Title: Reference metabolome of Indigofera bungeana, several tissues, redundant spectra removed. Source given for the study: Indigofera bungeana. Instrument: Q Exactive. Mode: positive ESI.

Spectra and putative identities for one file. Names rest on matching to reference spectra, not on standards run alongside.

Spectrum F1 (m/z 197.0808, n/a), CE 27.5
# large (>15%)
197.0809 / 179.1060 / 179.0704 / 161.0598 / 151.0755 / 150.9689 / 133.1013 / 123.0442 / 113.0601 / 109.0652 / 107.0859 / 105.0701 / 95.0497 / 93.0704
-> Main product ions: 179.0704 C10H11O3+, 151.0755 C9H11O2+, 123.0442 C7H7O2+, 113.0601 C6H9O2+, 109.0652 C7H9O+, 107.0859 C8H11+. Likely formula C10H12O4 ([M+H]+, ion C10H13O4+).
Structure candidates for C10H12O4 [M+H]+, most likely first: 40% Phlorisobutyrophenone, CC(C)C(=O)c1c(O)cc(O)cc1O; 8% Divaric acid, CCCc1cc(O)cc(O)c1C(=O)O; 3% 1-(2,4,6-trihydroxyphenyl)butan-1-one, CCCC(=O)c1c(O)cc(O)cc1O; 49% not listed

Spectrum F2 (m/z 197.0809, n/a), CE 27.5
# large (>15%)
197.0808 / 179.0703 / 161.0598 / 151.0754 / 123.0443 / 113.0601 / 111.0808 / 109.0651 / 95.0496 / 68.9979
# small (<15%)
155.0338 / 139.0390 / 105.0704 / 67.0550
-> Main product ions: 179.0703 C10H11O3+, 123.0443 C7H7O2+. Likely formula C10H12O4 ([M+H]+, ion C10H13O4+).

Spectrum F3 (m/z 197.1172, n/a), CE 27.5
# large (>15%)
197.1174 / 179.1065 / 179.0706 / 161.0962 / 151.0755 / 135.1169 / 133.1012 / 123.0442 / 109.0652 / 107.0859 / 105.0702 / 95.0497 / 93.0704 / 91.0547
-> Losses: H2O (water) to 179.1065. C11H16O3, [M+H]+: Loliolide or an isomer (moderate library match). CC1(C)CC(O)CC2(C)OC(=O)C=C12. Compound class: Organoheterocyclic compounds > Benzofurans.

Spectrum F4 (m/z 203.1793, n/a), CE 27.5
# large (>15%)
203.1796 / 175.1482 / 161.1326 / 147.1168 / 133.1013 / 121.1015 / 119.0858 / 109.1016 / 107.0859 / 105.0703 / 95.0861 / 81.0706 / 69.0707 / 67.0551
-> Fragment formulas: 133.1013 C10H13+, 119.0858 C9H11+, 95.0861 C7H11+. Composition C15H23+; not identified further.

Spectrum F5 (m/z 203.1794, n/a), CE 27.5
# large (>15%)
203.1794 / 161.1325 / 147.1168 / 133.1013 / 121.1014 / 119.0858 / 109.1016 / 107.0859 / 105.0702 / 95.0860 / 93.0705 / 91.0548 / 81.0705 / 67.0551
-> Composition C15H23+; not identified further.

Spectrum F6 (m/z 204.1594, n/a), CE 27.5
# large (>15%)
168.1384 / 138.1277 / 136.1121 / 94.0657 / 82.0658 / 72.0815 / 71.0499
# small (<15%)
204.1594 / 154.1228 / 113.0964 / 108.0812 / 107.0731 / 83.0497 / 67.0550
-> Fragment formulas: 168.1384 C10H18NO+, 138.1277 C9H16N+, 136.1121 C9H14N+, 94.0657 C6H8N+, 82.0658 C5H8N+, 71.0499 C4H7O+. Likely formula C10H21NO3 ([M+H]+, ion C10H22NO3+).

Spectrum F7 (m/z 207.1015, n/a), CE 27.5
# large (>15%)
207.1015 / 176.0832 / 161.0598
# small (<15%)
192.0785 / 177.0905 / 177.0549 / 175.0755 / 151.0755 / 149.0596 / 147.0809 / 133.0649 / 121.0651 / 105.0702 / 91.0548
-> Assigned ions: 175.0755 C11H11O2+, 161.0598 C10H9O2+, 133.0649 C9H9O+. Composition C12H15O3+; not identified further.

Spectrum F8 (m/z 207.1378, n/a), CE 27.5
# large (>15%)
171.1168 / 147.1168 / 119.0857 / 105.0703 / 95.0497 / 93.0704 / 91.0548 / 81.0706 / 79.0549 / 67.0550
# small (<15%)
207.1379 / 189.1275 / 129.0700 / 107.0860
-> Fragment formulas: 147.1168 C11H15+, 93.0704 C7H9+, 91.0548 C7H7+, 79.0549 C6H7+. Composition C13H19O2+; not identified further.

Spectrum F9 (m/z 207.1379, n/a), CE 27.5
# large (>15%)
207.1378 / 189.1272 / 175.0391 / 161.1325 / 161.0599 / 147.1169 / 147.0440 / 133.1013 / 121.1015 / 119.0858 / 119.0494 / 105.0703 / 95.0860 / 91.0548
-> Fragment formulas: 161.1325 C12H17+, 119.0858 C9H11+, 119.0494 C8H7O+, 91.0548 C7H7+. Composition C13H19O2+; not identified further.

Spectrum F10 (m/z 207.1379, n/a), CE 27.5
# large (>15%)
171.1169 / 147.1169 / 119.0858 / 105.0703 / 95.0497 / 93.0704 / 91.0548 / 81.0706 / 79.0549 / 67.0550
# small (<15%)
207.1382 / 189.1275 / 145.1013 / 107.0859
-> Assigned ions: 147.1169 C11H15+, 105.0703 C8H9+, 93.0704 C7H9+, 91.0548 C7H7+, 79.0549 C6H7+, 67.0550 C5H7+. Composition C13H19O2+; not identified further.

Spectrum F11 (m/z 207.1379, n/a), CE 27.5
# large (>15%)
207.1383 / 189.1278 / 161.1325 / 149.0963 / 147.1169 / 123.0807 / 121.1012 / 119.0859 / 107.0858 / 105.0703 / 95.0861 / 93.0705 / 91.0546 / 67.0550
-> Assigned ions: 189.1278 C13H17O+, 149.0963 C10H13O+, 123.0807 C8H11O+, 119.0859 C9H11+, 95.0861 C7H11+, 67.0550 C5H7+. Composition C13H19O2+; not identified further.
Structure candidates for C13H18O2 [M+H]+, most likely first: 8% 4-Oxo-b-ionone, CC(=O)C=CC1=C(C)C(=O)CCC1(C)C; 5% 3,5,5-trimethyl-4-[(E)-3-oxobut-1-enyl]cyclohex-2-en-1-one, CC(=O)C=CC1C(C)=CC(=O)CC1(C)C; 87% not listed

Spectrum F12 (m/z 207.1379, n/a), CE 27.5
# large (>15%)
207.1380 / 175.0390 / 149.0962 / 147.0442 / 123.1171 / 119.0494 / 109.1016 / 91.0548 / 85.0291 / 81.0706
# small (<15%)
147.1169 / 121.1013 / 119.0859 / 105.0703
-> Composition C13H19O2+; not identified further.

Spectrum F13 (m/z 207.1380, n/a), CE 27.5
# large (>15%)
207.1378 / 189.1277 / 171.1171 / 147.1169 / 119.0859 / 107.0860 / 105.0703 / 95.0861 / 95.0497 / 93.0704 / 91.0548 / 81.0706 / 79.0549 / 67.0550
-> Main product ions: 93.0704 C7H9+, 91.0548 C7H7+. Composition C13H19O2+; not identified further.

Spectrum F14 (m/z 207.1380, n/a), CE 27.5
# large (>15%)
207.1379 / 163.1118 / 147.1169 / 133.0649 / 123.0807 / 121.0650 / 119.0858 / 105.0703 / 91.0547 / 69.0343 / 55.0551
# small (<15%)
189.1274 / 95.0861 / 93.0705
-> Main product ions: 163.1118 C11H15O+, 133.0649 C9H9O+, 121.0650 C8H9O+, 69.0343 C4H5O+. Composition C13H19O2+; not identified further.

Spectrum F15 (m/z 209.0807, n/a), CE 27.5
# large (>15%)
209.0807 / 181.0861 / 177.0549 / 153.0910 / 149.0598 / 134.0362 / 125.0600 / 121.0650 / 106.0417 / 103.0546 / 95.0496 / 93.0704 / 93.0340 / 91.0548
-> Composition C11H13O4+; not identified further.

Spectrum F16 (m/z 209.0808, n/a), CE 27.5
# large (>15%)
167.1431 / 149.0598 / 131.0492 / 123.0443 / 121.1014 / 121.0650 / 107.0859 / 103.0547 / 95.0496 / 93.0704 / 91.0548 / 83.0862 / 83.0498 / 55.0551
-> Composition C11H13O4+; not identified further.
Structure candidates for C11H12O4 [M+H]+, most likely first: 28% 3-(3,4-dihydroxyphenyl)prop-2-enyl acetate, CC(=O)OCC=Cc1ccc(O)c(O)c1; 72% not listed

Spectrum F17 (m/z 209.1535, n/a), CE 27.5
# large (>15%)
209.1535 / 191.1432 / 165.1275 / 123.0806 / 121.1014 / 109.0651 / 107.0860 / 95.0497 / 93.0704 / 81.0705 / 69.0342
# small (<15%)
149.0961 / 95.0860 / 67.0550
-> Fragments: 165.1275 C11H17O+, 121.1014 C9H13+, 107.0860 C8H11+. Composition C13H21O2+; not identified further.

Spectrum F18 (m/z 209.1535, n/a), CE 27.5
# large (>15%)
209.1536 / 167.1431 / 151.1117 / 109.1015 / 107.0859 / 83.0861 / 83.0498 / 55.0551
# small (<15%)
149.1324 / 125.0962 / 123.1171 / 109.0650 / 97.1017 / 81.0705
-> Fragment formulas: 167.1431 C11H19O+, 83.0861 C6H11+, 83.0498 C5H7O+, 55.0551 C4H7+. Composition C13H21O2+; not identified further.

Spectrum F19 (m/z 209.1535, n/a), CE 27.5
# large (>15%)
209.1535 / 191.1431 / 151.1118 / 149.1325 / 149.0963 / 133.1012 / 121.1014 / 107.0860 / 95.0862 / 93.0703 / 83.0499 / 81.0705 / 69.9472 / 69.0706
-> Main product ions: 151.1118 C10H15O+, 149.0963 C10H13O+, 107.0860 C8H11+, 93.0703 C7H9+. Composition C13H21O2+; not identified further.

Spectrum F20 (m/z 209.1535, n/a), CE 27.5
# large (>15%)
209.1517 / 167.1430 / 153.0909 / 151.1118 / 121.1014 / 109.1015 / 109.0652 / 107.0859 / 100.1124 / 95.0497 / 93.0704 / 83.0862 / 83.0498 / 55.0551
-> Fragments: 95.0497 C6H7O+, 83.0498 C5H7O+, 55.0551 C4H7+. Composition C13H21O2+; not identified further.

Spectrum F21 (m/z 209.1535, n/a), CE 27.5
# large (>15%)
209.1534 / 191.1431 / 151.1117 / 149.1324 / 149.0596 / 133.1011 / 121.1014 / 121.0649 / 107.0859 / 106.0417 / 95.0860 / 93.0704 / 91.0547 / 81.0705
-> Peaks explained: 191.1431 C13H19O+, 151.1117 C10H15O+. Composition C13H21O2+; not identified further.

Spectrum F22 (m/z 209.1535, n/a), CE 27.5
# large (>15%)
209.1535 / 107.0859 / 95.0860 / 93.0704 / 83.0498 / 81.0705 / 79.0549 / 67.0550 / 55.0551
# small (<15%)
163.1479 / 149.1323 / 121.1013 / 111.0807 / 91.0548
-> Fragment formulas: 93.0704 C7H9+, 83.0498 C5H7O+, 81.0705 C6H9+, 55.0551 C4H7+. Composition C13H21O2+; not identified further.

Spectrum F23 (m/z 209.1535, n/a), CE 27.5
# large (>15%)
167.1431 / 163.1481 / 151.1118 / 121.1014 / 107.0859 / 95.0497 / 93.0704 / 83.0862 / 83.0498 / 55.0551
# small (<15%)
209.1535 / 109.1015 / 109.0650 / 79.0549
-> Assigned ions: 121.1014 C9H13+, 95.0497 C6H7O+, 83.0498 C5H7O+. Composition C13H21O2+; not identified further.

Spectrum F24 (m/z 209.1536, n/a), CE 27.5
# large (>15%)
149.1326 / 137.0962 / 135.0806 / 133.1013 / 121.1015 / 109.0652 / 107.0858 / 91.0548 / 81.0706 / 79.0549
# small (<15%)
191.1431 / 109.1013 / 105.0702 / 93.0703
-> Peaks explained: 137.0962 C9H13O+, 133.1013 C10H13+. Composition C13H21O2+; not identified further.
Structure candidates for C13H20O2 [M+H]+, most likely first: 35% CC1=CC(=O)CC(C)(C)C1C=CC(C)O; 65% not listed

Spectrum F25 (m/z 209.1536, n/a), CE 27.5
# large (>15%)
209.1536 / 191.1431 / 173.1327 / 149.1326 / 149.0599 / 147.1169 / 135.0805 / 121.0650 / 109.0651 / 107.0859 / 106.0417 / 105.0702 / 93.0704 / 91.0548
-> Peaks explained: 191.1431 C13H19O+, 147.1169 C11H15+, 109.0651 C7H9O+. Composition C13H21O2+; not identified further.

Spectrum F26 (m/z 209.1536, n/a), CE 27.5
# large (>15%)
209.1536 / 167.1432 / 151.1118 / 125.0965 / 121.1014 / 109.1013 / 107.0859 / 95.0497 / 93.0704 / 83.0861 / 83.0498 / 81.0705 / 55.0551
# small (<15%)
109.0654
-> Fragment formulas: 167.1432 C11H19O+, 83.0498 C5H7O+, 55.0551 C4H7+. Composition C13H21O2+; not identified further.

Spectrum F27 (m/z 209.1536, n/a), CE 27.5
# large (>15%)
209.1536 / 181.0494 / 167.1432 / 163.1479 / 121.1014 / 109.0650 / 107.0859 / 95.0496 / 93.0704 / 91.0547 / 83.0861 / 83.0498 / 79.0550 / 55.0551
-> Main product ions: 121.1014 C9H13+, 107.0859 C8H11+, 95.0496 C6H7O+, 93.0704 C7H9+, 83.0498 C5H7O+, 55.0551 C4H7+. Composition C13H21O2+; not identified further.

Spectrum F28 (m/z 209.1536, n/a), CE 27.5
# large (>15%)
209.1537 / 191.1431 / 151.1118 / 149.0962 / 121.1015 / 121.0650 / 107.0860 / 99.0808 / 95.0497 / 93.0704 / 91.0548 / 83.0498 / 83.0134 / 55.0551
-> Assigned ions: 149.0962 C10H13O+, 107.0860 C8H11+, 93.0704 C7H9+. Composition C13H21O2+; not identified further.

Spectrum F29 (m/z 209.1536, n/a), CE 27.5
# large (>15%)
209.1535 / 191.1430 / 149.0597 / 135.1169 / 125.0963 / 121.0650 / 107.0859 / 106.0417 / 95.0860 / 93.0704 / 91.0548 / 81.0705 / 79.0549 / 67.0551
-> Fragments: 191.1430 C13H19O+, 125.0963 C8H13O+, 107.0859 C8H11+, 93.0704 C7H9+. Composition C13H21O2+; not identified further.

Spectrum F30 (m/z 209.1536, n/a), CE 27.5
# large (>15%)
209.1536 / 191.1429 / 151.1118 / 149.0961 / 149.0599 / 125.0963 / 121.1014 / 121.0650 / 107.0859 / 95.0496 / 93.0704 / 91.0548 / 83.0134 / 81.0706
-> Peaks explained: 149.0961 C10H13O+, 107.0859 C8H11+. Composition C13H21O2+; not identified further.

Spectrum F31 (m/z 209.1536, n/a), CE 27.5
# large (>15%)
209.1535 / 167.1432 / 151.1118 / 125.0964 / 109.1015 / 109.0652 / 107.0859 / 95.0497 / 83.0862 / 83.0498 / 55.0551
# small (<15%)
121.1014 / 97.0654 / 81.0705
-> Composition C13H21O2+; not identified further.

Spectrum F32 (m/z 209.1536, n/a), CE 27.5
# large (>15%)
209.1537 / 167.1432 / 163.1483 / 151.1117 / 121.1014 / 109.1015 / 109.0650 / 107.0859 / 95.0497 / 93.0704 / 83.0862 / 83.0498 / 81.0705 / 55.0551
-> Fragment formulas: 121.1014 C9H13+, 83.0498 C5H7O+. Composition C13H21O2+; not identified further.

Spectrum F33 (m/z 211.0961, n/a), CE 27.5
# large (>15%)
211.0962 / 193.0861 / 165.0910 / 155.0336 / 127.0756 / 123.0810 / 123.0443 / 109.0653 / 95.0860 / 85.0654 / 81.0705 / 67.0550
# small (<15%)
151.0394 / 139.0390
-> Assigned ions: 193.0861 C11H13O3+, 165.0910 C10H13O2+, 123.0443 C7H7O2+, 109.0653 C7H9O+, 85.0654 C5H9O+, 67.0550 C5H7+. Likely formula C11H14O4 ([M+H]+, ion C11H15O4+).
Structure candidates for C11H14O4 [M+H]+, most likely first: 10% 1-(2,4,6-trihydroxyphenyl)pentan-1-one, CCCCC(=O)c1c(O)cc(O)cc1O; 5% 2-methylbutanoyl phloroglucinol, CCC(C)C(=O)c1c(O)cc(O)cc1O; 85% not listed
